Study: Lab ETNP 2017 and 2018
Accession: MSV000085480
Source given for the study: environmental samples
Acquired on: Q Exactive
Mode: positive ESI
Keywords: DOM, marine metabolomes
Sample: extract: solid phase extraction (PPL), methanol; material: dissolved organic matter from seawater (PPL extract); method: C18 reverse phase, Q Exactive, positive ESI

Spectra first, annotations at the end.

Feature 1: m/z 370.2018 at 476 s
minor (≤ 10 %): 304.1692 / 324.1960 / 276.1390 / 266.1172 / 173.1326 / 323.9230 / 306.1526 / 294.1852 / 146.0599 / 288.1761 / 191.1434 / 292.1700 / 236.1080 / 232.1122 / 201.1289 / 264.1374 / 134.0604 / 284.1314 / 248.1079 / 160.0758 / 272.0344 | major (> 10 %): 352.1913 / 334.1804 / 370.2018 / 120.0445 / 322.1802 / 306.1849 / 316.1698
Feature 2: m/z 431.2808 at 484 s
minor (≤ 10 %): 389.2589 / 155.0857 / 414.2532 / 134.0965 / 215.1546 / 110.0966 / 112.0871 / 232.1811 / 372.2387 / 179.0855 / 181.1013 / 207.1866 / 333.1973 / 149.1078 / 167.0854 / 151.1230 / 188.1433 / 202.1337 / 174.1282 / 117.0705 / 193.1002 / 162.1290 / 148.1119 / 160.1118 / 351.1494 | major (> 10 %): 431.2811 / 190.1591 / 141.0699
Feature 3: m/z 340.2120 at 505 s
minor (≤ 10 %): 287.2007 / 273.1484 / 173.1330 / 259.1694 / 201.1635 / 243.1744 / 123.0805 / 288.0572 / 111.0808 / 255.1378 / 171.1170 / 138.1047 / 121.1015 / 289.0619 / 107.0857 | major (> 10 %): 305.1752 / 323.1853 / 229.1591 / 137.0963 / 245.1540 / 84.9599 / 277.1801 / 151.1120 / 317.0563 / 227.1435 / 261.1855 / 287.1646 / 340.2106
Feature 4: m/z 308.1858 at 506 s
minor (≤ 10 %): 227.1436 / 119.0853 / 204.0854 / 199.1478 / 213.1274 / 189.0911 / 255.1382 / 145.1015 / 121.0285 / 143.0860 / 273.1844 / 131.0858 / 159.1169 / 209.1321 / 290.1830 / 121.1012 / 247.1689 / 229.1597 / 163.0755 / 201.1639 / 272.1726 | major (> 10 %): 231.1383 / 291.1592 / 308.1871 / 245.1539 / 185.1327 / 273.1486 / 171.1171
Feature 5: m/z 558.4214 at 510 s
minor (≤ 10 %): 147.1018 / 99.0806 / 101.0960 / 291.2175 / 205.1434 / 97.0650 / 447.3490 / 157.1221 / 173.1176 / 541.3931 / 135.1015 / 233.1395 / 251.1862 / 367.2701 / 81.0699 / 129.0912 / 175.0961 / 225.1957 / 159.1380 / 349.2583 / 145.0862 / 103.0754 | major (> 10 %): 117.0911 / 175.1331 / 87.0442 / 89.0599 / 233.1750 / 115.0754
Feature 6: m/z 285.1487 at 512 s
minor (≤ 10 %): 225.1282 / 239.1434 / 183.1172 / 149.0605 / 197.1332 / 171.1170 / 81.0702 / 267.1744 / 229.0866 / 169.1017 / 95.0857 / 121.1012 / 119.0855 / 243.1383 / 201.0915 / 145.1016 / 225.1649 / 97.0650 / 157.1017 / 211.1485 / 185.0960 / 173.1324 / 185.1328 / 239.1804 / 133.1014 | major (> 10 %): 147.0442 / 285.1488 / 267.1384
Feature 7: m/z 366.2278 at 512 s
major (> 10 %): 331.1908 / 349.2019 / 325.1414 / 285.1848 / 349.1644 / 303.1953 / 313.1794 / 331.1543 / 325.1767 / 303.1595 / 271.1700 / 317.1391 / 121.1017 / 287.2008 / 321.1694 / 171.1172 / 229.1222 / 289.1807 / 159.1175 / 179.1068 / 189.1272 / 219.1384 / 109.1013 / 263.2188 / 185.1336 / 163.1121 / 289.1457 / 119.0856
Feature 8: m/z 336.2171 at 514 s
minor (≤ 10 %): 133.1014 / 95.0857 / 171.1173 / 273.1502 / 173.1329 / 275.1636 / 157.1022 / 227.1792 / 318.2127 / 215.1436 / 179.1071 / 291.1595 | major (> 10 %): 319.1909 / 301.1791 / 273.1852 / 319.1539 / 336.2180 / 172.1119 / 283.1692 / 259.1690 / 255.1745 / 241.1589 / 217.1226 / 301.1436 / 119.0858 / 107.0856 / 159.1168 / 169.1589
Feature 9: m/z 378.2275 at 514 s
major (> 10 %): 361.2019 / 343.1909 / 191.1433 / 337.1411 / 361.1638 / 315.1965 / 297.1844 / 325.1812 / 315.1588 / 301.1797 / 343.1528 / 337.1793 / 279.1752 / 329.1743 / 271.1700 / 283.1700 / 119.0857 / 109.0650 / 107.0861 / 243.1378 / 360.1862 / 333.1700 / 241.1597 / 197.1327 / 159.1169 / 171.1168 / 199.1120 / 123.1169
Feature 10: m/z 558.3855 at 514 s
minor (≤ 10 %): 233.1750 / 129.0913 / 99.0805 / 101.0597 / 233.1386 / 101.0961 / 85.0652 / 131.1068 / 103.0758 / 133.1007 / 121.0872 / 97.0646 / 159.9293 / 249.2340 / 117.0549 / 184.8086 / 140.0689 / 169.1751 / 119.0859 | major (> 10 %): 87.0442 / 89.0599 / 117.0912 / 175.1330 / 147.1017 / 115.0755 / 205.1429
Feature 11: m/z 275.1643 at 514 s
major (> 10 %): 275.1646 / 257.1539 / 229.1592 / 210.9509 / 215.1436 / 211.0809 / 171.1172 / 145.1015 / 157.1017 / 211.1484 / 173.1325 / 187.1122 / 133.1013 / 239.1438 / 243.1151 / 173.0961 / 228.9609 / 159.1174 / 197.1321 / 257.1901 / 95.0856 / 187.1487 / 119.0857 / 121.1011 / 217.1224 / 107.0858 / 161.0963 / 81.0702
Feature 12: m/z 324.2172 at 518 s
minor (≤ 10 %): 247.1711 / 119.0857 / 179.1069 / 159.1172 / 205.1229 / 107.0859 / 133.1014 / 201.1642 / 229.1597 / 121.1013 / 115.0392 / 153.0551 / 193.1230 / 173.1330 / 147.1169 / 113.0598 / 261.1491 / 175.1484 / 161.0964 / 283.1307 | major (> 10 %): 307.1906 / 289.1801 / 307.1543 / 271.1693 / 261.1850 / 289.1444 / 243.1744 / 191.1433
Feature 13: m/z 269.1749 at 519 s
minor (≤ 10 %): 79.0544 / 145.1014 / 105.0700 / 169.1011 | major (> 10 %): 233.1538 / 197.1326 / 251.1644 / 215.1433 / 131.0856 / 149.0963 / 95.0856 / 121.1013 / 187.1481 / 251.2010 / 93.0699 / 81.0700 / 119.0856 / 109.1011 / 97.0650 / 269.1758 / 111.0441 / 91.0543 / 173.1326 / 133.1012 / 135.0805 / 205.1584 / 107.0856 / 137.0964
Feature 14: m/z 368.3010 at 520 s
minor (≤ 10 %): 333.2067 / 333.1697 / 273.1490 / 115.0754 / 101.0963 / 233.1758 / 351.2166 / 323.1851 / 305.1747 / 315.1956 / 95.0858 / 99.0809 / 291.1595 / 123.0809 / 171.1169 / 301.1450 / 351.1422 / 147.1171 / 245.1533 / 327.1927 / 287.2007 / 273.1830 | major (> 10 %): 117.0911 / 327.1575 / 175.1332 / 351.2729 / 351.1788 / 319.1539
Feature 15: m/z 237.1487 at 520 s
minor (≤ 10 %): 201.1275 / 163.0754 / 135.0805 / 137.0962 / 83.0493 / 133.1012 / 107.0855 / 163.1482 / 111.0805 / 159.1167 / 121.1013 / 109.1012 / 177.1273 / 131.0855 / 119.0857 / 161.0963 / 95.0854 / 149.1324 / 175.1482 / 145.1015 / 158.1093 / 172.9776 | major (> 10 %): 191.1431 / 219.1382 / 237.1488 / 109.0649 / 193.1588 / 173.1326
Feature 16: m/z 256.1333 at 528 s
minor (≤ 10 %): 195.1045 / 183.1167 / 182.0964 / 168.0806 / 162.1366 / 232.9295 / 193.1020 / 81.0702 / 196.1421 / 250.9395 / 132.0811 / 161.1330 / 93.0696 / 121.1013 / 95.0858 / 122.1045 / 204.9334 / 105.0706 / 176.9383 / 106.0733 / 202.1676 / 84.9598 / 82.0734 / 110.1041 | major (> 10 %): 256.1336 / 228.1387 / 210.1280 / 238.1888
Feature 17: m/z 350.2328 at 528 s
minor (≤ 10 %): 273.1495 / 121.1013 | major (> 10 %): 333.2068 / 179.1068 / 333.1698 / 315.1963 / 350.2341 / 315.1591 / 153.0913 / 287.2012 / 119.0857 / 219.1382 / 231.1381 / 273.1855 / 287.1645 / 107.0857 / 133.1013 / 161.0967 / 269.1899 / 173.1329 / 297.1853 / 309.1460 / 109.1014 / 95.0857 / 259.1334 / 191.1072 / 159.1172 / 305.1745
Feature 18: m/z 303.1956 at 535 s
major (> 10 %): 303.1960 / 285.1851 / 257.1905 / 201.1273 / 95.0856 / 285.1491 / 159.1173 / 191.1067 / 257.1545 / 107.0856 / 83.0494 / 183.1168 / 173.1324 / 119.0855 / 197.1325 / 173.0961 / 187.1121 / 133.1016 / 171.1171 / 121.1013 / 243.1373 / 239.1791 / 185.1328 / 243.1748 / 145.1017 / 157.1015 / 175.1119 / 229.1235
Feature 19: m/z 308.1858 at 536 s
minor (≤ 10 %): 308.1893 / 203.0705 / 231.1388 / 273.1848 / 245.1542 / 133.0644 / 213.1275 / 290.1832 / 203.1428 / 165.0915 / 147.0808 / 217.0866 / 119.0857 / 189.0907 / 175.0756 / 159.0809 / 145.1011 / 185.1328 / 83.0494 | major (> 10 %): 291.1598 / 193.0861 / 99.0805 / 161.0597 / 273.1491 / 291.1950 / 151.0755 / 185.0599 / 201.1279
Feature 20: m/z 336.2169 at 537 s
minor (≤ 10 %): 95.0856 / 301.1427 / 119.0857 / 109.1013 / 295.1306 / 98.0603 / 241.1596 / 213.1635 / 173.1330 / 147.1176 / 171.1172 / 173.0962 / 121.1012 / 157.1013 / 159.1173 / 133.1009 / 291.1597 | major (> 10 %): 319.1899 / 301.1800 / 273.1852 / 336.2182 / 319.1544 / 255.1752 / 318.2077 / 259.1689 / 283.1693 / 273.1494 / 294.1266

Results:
1 (370.2018): The ion is C22H28NO4+.
Peaks:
  370.2018 precursor
  352.1913 C22H26NO3+ (loss of H2O)
  334.1804 C22H24NO2+ (loss of 2 H2O)
  324.1960 C21H26NO2+ (loss of CH2O2)
  322.1802 C21H24NO2+ (loss of CH4O2)
  316.1698 C22H22NO+ (loss of 3 H2O)
  306.1849 C21H24NO+ (loss of CH2O2 + H2O)
  304.1692 C21H22NO+ (loss of CH6O3)
  276.1390 C19H18NO+ (loss of C3H10O3)
  120.0445 C7H6NO+
2 (431.2808): Likely formula C27H34N4O ([M+H]+, ion C27H35N4O+). Likely class: Naphthalenes.
Peaks:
  431.2811 precursor
  414.2532 C27H32N3O+ (loss of NH3)
  389.2589 C26H33N2O+ (loss of CH2N2)
  333.1973 C22H25N2O+ (loss of C5H10N2)
  232.1811 C14H22N3+ (loss of C13H13NO)
  215.1546 C14H19N2+
  207.1866 C13H23N2+
  202.1337 C12H16N3+
  190.1591 C13H20N+
  188.1433 C13H18N+
  181.1013 C14H13+
  179.0855 C14H11+
  174.1282 C12H16N+
  167.0854 C13H11+
  160.1118 C11H14N+
  155.0857 C12H11+
  151.1230 C9H15N2+
  149.1078 C9H13N2+
  148.1119 C10H14N+
  141.0699 C11H9+
  134.0965 C9H12N+
  117.0705 C9H9+
  112.0871 C5H10N3+
  110.0966 C7H12N+
3 (340.2120): Likely formula C18H26O5 ([M+NH4]+, ion C18H30NO5+).
Peaks:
  340.2106 precursor
  323.1853 C18H27O5+ (loss of NH3)
  305.1752 C18H25O4+ (loss of H2O + NH3)
  287.1646 C18H23O3+ (loss of 2 H2O + NH3)
  277.1801 C17H25O3+ (loss of CH5NO2)
  273.1484 C17H21O3+ (loss of CH9NO2)
  261.1855 C17H25O2+ (loss of CH5NO3)
  259.1694 C17H23O2+ (loss of CH7NO3)
  255.1378 C17H19O2+ (loss of CH11NO3)
  245.1540 C16H21O2+ (loss of C2H9NO3)
  243.1744 C17H23O+ (loss of CH7NO4)
  229.1591 C16H21O+ (loss of C2H9NO4)
  227.1435 C16H19O+ (loss of C2H11NO4)
  201.1635 C15H21+ (loss of C3H9NO5)
  173.1330 C13H17+ (loss of C5H13NO5)
  171.1170 C13H15+ (loss of C5H15NO5)
  151.1120 C10H15O+ (loss of C8H15NO4)
  137.0963 C9H13O+
  123.0805 C8H11O+
  121.1015 C9H13+
  111.0808 C7H11O+
  107.0857 C8H11+
4 (308.1858): Likely formula C17H22O4 ([M+NH4]+, ion C17H26NO4+).
Peaks:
  308.1871 precursor
  291.1592 C17H23O4+ (loss of NH3)
  273.1486 C17H21O3+ (loss of H2O + NH3)
  245.1539 C16H21O2+ (loss of CH5NO2)
  231.1383 C15H19O2+ (loss of C2H7NO2)
  227.1436 C16H19O+ (loss of CH7NO3)
  213.1274 C15H17O+ (loss of C2H9NO3)
  199.1478 C15H19+ (loss of C2H7NO4)
  185.1327 C14H17+ (loss of C3H9NO4)
  171.1171 C13H15+ (loss of C4H11NO4)
  119.0853 C9H11+ (loss of C8H15NO4)
5 (558.4214): Likely formula C27H56O10 ([M+NH4]+, ion C27H60NO10+).
Chance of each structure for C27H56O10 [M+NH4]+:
  PPG (9), CC(O)COC(C)COC(C)COC(C)COC(C)COC(C)COC(C)COC(C)COC(C)CO 17%
  none of these 83%
Peaks:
  233.1750 C12H25O4+
  175.1331 C9H19O3+
  147.1018 C7H15O3+
  117.0911 C6H13O2+
  115.0754 C6H11O2+
  101.0960 C6H13O+
  99.0806 C6H11O+
  89.0599 C4H9O2+
  87.0442 C4H7O2+
6 (285.1487): The ion is C18H21O3+.
Peaks:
  285.1488 precursor
  267.1384 C18H19O2+ (loss of H2O)
  243.1383 C16H19O2+ (loss of C2H2O)
  239.1434 C17H19O+ (loss of CH2O2)
  229.0866 C14H13O3+ (loss of C4H8)
  225.1282 C16H17O+ (loss of C2H4O2)
  201.0915 C13H13O2+ (loss of C5H8O)
  197.1332 C15H17+ (loss of C3H4O3)
  183.1172 C14H15+ (loss of C4H6O3)
  171.1170 C13H15+ (loss of C5H6O3)
  169.1017 C13H13+ (loss of C5H8O3)
  149.0605 C9H9O2+ (loss of C9H12O)
  147.0442 C9H7O2+ (loss of C9H14O)
  121.1012 C9H13+ (loss of C9H8O3)
  119.0855 C9H11+ (loss of C9H10O3)
  95.0857 C7H11+ (loss of C11H10O3)
  81.0702 C6H9+
7 (366.2278): Likely formula C20H28O5 ([M+NH4]+, ion C20H32NO5+).
Peaks:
  349.2019 C20H29O5+ (loss of NH3)
  331.1908 C20H27O4+ (loss of H2O + NH3)
  321.1694 C18H25O5+ (loss of C2H7N)
  313.1794 C20H25O3+ (loss of 2 H2O + NH3)
  303.1953 C19H27O3+ (loss of CH5NO2)
  303.1595 C18H23O4+ (loss of C2H9NO)
  289.1807 C18H25O3+ (loss of C2H7NO2)
  287.2008 C19H27O2+ (loss of CH5NO3)
  285.1848 C19H25O2+ (loss of CH7NO3)
  271.1700 C18H23O2+ (loss of C2H9NO3)
  219.1384 C14H19O2+ (loss of C6H13NO3)
  189.1272 C13H17O+ (loss of C7H15NO4)
  185.1336 C14H17+ (loss of C6H15NO5)
  179.1068 C11H15O2+ (loss of C9H17NO3)
  171.1172 C13H15+ (loss of C7H17NO5)
  163.1121 C11H15O+
  159.1175 C12H15+
  121.1017 C9H13+
  119.0856 C9H11+
  109.1013 C8H13+
8 (336.2171): The ion is C19H30NO4+.
Peaks:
  336.2180 precursor
  319.1909 C19H27O4+ (loss of NH3)
  301.1791 C19H25O3+ (loss of H2O + NH3)
  291.1595 C17H23O4+ (loss of C2H7N)
  283.1692 C19H23O2+ (loss of 2 H2O + NH3)
  275.1636 C17H23O3+ (loss of C2H7NO)
  273.1852 C18H25O2+ (loss of CH5NO2)
  259.1690 C17H23O2+ (loss of C2H7NO2)
  255.1745 C18H23O+ (loss of CH7NO3)
  241.1589 C17H21O+ (loss of C2H9NO3)
  227.1792 C17H23+ (loss of C2H7NO4)
  217.1226 C14H17O2+ (loss of C5H13NO2)
  215.1436 C15H19O+ (loss of C4H11NO3)
  179.1071 C11H15O2+ (loss of C8H15NO2)
  173.1329 C13H17+ (loss of C6H13NO4)
  172.1119 C12H14N+ (loss of C7H16O4)
  171.1173 C13H15+ (loss of C6H15NO4)
  169.1589 C11H21O+ (loss of C8H9NO3)
  159.1168 C12H15+ (loss of C7H15NO4)
  157.1022 C12H13+ (loss of C7H17NO4)
  133.1014 C10H13+
  119.0858 C9H11+
  107.0856 C8H11+
  95.0857 C7H11+
9 (378.2275): Likely formula C21H28O5 ([M+NH4]+, ion C21H32NO5+).
Peaks:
  361.2019 C21H29O5+ (loss of NH3)
  343.1909 C21H27O4+ (loss of H2O + NH3)
  333.1700 C19H25O5+ (loss of C2H7N)
  329.1743 C20H25O4+ (loss of CH7NO)
  315.1965 C20H27O3+ (loss of CH5NO2)
  315.1588 C19H23O4+ (loss of C2H9NO)
  301.1797 C19H25O3+ (loss of C2H7NO2)
  297.1844 C20H25O2+ (loss of CH7NO3)
  283.1700 C19H23O2+ (loss of C2H9NO3)
  279.1752 C20H23O+ (loss of CH9NO4)
  271.1700 C18H23O2+ (loss of C3H9NO3)
  243.1378 C16H19O2+ (loss of C5H13NO3)
  241.1597 C17H21O+ (loss of C4H11NO4)
  199.1120 C14H15O+ (loss of C7H17NO4)
  197.1327 C15H17+ (loss of C6H15NO5)
  191.1433 C13H19O+ (loss of C8H13NO4)
  171.1168 C13H15+
  159.1169 C12H15+
  123.1169 C9H15+
  119.0857 C9H11+
  109.0650 C7H9O+
  107.0861 C8H11+
10 (558.3855): Likely formula C26H52O11 ([M+NH4]+, ion C26H56NO11+). Likely class: Organooxygen compounds.
Peaks:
  233.1750 C12H25O4+
  205.1429 C10H21O4+
  175.1330 C9H19O3+
  147.1017 C7H15O3+
  129.0913 C7H13O2+
  117.0912 C6H13O2+
  115.0755 C6H11O2+
  101.0597 C5H9O2+
  99.0805 C6H11O+
  89.0599 C4H9O2+
  87.0442 C4H7O2+
11 (275.1643): The ion is C17H23O3+.
Peaks:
  275.1646 precursor
  257.1539 C17H21O2+ (loss of H2O)
  239.1438 C17H19O+ (loss of 2 H2O)
  229.1592 C16H21O+ (loss of CH2O2)
  217.1224 C14H17O2+ (loss of C3H6O)
  215.1436 C15H19O+ (loss of C2H4O2)
  211.1484 C16H19+ (loss of CH2O2 + H2O)
  197.1321 C15H17+ (loss of C2H6O3)
  187.1487 C14H19+ (loss of C3H4O3)
  187.1122 C13H15O+ (loss of C4H8O2)
  173.1325 C13H17+ (loss of C4H6O3)
  173.0961 C12H13O+ (loss of C5H10O2)
  171.1172 C13H15+ (loss of C4H8O3)
  161.0963 C11H13O+ (loss of C6H10O2)
  159.1174 C12H15+ (loss of C5H8O3)
  157.1017 C12H13+ (loss of C5H10O3)
  145.1015 C11H13+ (loss of C6H10O3)
  133.1013 C10H13+ (loss of C7H10O3)
  121.1011 C9H13+ (loss of C8H10O3)
  119.0857 C9H11+ (loss of C8H12O3)
  107.0858 C8H11+ (loss of C9H12O3)
  95.0856 C7H11+ (loss of C10H12O3)
  81.0702 C6H9+ (loss of C11H14O3)
12 (324.2172): Likely formula C18H26O4 ([M+NH4]+, ion C18H30NO4+).
Peaks:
  307.1906 C18H27O4+ (loss of NH3)
  289.1801 C18H25O3+ (loss of H2O + NH3)
  271.1693 C18H23O2+ (loss of 2 H2O + NH3)
  261.1850 C17H25O2+ (loss of CH5NO2)
  261.1491 C16H21O3+ (loss of C2H9NO)
  243.1744 C17H23O+ (loss of CH7NO3)
  229.1597 C16H21O+ (loss of C2H9NO3)
  205.1229 C13H17O2+ (loss of C5H13NO2)
  201.1642 C15H21+ (loss of C3H9NO4)
  193.1230 C12H17O2+ (loss of C6H13NO2)
  191.1433 C13H19O+ (loss of C5H11NO3)
  179.1069 C11H15O2+ (loss of C7H15NO2)
  175.1484 C13H19+ (loss of C5H11NO4)
  173.1330 C13H17+ (loss of C5H13NO4)
  161.0964 C11H13O+ (loss of C7H17NO3)
  159.1172 C12H15+ (loss of C6H15NO4)
  153.0551 C8H9O3+ (loss of C10H21NO)
  147.1169 C11H15+ (loss of C7H15NO4)
  133.1014 C10H13+ (loss of C8H17NO4)
  121.1013 C9H13+
  119.0857 C9H11+
  115.0392 C5H7O3+
  113.0598 C6H9O2+
  107.0859 C8H11+
13 (269.1749): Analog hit: FA 18:2;O3 | [M+H-H2O]+ | delta -42.0470 | -C3H6. (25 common, 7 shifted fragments) Ion formula C15H25O4+. The formula is firmer than the structure.
Peaks:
  269.1758 precursor
  251.1644 C15H23O3+ (loss of H2O)
  233.1538 C15H21O2+ (loss of 2 H2O)
  215.1433 C15H19O+ (loss of 3 H2O)
  197.1326 C15H17+ (loss of H8O4)
  187.1481 C14H19+ (loss of CH6O4)
  173.1326 C13H17+ (loss of C2H8O4)
  149.0963 C10H13O+ (loss of C5H12O3)
  145.1014 C11H13+ (loss of C4H12O4)
  137.0964 C9H13O+ (loss of C6H12O3)
  135.0805 C9H11O+ (loss of C6H14O3)
  133.1012 C10H13+ (loss of C5H12O4)
  131.0856 C10H11+ (loss of C5H14O4)
  121.1013 C9H13+ (loss of C6H12O4)
  119.0856 C9H11+ (loss of C6H14O4)
  109.1011 C8H13+ (loss of C7H12O4)
  107.0856 C8H11+ (loss of C7H14O4)
  105.0700 C8H9+ (loss of C7H16O4)
  97.0650 C6H9O+ (loss of C9H16O3)
  95.0856 C7H11+ (loss of C8H14O4)
  93.0699 C7H9+ (loss of C8H16O4)
  91.0543 C7H7+ (loss of C8H18O4)
  81.0700 C6H9+ (loss of C9H16O4)
  79.0544 C6H7+ (loss of C9H18O4)
14 (368.3010): Likely formula C18H38O6 ([M+NH4]+, ion C18H42NO6+). Likely class: Organooxygen compounds.
Chance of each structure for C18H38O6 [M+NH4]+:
  CC(O)COC(C)COC(C)COC(C)COC(C)COC(C)C (in silico) 7%
  CCCOC(C)COC(C)COC(C)COC(C)COC(C)CO 4%
  CCCOCC(C)OCC(C)OCC(C)OCC(C)OCC(C)O 4%
  none of these 85%
Peaks:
  175.1332 C9H19O3+ (loss of C9H23NO3)
  171.1169 C13H15+ (loss of C5H27NO6)
  147.1171 C11H15+
  123.0809 C8H11O+
  117.0911 C6H13O2+
  115.0754 C6H11O2+
  101.0963 C6H13O+
  99.0809 C6H11O+
  95.0858 C7H11+
15 (237.1487): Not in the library, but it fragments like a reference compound (CC(C(=O)O)=C1CCC2(C)CCC(O)C(C)C2C1=O) offset by -30.0106 = -CH2O. 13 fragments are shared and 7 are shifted. That gives C14H20O3 ([M+H]+). The scaffold is a hypothesis.
Peaks:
  237.1488 precursor
  219.1382 C14H19O2+ (loss of H2O)
  201.1275 C14H17O+ (loss of 2 H2O)
  193.1588 C13H21O+ (loss of CO2)
  191.1431 C13H19O+ (loss of CH2O2)
  177.1273 C12H17O+ (loss of C2H4O2)
  175.1482 C13H19+ (loss of CH2O3)
  173.1326 C13H17+ (loss of CH2O2 + H2O)
  163.1482 C12H19+ (loss of C2H2O3)
  161.0963 C11H13O+ (loss of C3H8O2)
  159.1167 C12H15+ (loss of C2H6O3)
  145.1015 C11H13+ (loss of C3H8O3)
  137.0962 C9H13O+ (loss of C5H8O2)
  133.1012 C10H13+ (loss of C4H8O3)
  131.0855 C10H11+ (loss of C4H10O3)
  121.1013 C9H13+ (loss of C5H8O3)
  119.0857 C9H11+ (loss of C5H10O3)
  111.0805 C7H11O+ (loss of C7H10O2)
  109.1012 C8H13+ (loss of C6H8O3)
  109.0649 C7H9O+ (loss of C7H12O2)
  107.0855 C8H11+ (loss of C6H10O3)
  95.0854 C7H11+ (loss of C7H10O3)
  83.0493 C5H7O+ (loss of C9H14O2)
16 (256.1333): Likely formula C16H17NO2 ([M+H]+, ion C16H18NO2+).
Peaks:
  256.1336 precursor
  228.1387 C15H18NO+ (loss of CO)
  210.1280 C15H16N+ (loss of CH2O2)
  195.1045 C14H13N+•
  193.1020 C15H13+ (loss of CH5NO2)
  183.1167 C14H15+ (loss of C2H3NO2)
  182.0964 C13H12N+ (loss of C3H6O2)
  168.0806 C12H10N+ (loss of C4H8O2)
17 (350.2328): Likely formula C20H28O4 ([M+NH4]+, ion C20H32NO4+).
Peaks:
  350.2341 precursor
  333.2068 C20H29O4+ (loss of NH3)
  315.1963 C20H27O3+ (loss of H2O + NH3)
  305.1745 C18H25O4+ (loss of C2H7N)
  297.1853 C20H25O2+ (loss of 2 H2O + NH3)
  287.2012 C19H27O2+ (loss of CH5NO2)
  287.1645 C18H23O3+ (loss of C2H9NO)
  273.1855 C18H25O2+ (loss of C2H7NO2)
  273.1495 C17H21O3+ (loss of C3H11NO)
  269.1899 C19H25O+ (loss of CH7NO3)
  231.1381 C15H19O2+ (loss of C5H13NO2)
  219.1382 C14H19O2+ (loss of C6H13NO2)
  191.1072 C12H15O2+ (loss of C8H17NO2)
  179.1068 C11H15O2+ (loss of C9H17NO2)
  173.1329 C13H17+ (loss of C7H15NO4)
  161.0967 C11H13O+ (loss of C9H19NO3)
  159.1172 C12H15+ (loss of C8H17NO4)
  153.0913 C9H13O2+ (loss of C11H19NO2)
  133.1013 C10H13+
  121.1013 C9H13+
  119.0857 C9H11+
  109.1014 C8H13+
  107.0857 C8H11+
  95.0857 C7H11+
18 (303.1956): Level 3: related to the [M+H]+ ion of parthenolide, C=C1C(=O)OC2C1CCC(C)=CCCC1(C)OC21, with +C4H6 (+54.0470 Da). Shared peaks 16, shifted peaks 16. That gives C19H26O3 ([M+H]+). Treat the relationship as a lead only.
Peaks:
  303.1960 precursor
  285.1851 C19H25O2+ (loss of H2O)
  257.1905 C18H25O+ (loss of CH2O2)
  257.1545 C17H21O2+ (loss of C2H6O)
  243.1748 C17H23O+ (loss of C2H4O2)
  243.1373 C16H19O2+ (loss of C3H8O)
  239.1791 C18H23+ (loss of CH2O2 + H2O)
  201.1273 C14H17O+ (loss of C5H10O2)
  197.1325 C15H17+ (loss of C4H10O3)
  191.1067 C12H15O2+ (loss of C7H12O)
  187.1121 C13H15O+ (loss of C6H12O2)
  185.1328 C14H17+ (loss of C5H10O3)
  183.1168 C14H15+ (loss of C5H12O3)
  175.1119 C12H15O+ (loss of C7H12O2)
  173.1324 C13H17+ (loss of C6H10O3)
  173.0961 C12H13O+ (loss of C7H14O2)
  171.1171 C13H15+ (loss of C6H12O3)
  159.1173 C12H15+ (loss of C7H12O3)
  157.1015 C12H13+ (loss of C7H14O3)
  145.1017 C11H13+ (loss of C8H14O3)
  133.1016 C10H13+ (loss of C9H14O3)
  121.1013 C9H13+ (loss of C10H14O3)
  119.0855 C9H11+ (loss of C10H16O3)
  107.0856 C8H11+ (loss of C11H16O3)
  95.0856 C7H11+
19 (308.1858): The ion is C17H26NO4+.
Peaks:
  308.1893 precursor
  291.1598 C17H23O4+ (loss of NH3)
  273.1491 C17H21O3+ (loss of H2O + NH3)
  245.1542 C16H21O2+ (loss of CH5NO2)
  231.1388 C15H19O2+ (loss of C2H7NO2)
  213.1275 C15H17O+ (loss of C2H9NO3)
  203.1428 C14H19O+ (loss of C3H7NO3)
  201.1279 C14H17O+ (loss of C3H9NO3)
  193.0861 C11H13O3+ (loss of C6H13NO)
  189.0907 C12H13O2+ (loss of C5H13NO2)
  185.1328 C14H17+ (loss of C3H9NO4)
  175.0756 C11H11O2+ (loss of C6H15NO2)
  165.0915 C10H13O2+ (loss of C7H13NO2)
  161.0597 C10H9O2+ (loss of C7H17NO2)
  159.0809 C11H11O+ (loss of C6H15NO3)
  151.0755 C9H11O2+ (loss of C8H15NO2)
  147.0808 C10H11O+ (loss of C7H15NO3)
  145.1011 C11H13+ (loss of C6H13NO4)
  133.0644 C9H9O+ (loss of C8H17NO3)
  119.0857 C9H11+ (loss of C8H15NO4)
  99.0805 C6H11O+
  83.0494 C5H7O+
20 (336.2169): The ion is C19H30NO4+.
Peaks:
  336.2182 precursor
  319.1899 C19H27O4+ (loss of NH3)
  301.1800 C19H25O3+ (loss of H2O + NH3)
  291.1597 C17H23O4+ (loss of C2H7N)
  283.1693 C19H23O2+ (loss of 2 H2O + NH3)
  273.1852 C18H25O2+ (loss of CH5NO2)
  273.1494 C17H21O3+ (loss of C2H9NO)
  259.1689 C17H23O2+ (loss of C2H7NO2)
  255.1752 C18H23O+ (loss of CH7NO3)
  241.1596 C17H21O+ (loss of C2H9NO3)
  213.1635 C16H21+ (loss of C3H9NO4)
  173.1330 C13H17+ (loss of C6H13NO4)
  173.0962 C12H13O+ (loss of C7H17NO3)
  171.1172 C13H15+ (loss of C6H15NO4)
  159.1173 C12H15+ (loss of C7H15NO4)
  157.1013 C12H13+ (loss of C7H17NO4)
  147.1176 C11H15+ (loss of C8H15NO4)
  133.1009 C10H13+
  121.1012 C9H13+
  119.0857 C9H11+
  109.1013 C8H13+
  95.0856 C7H11+
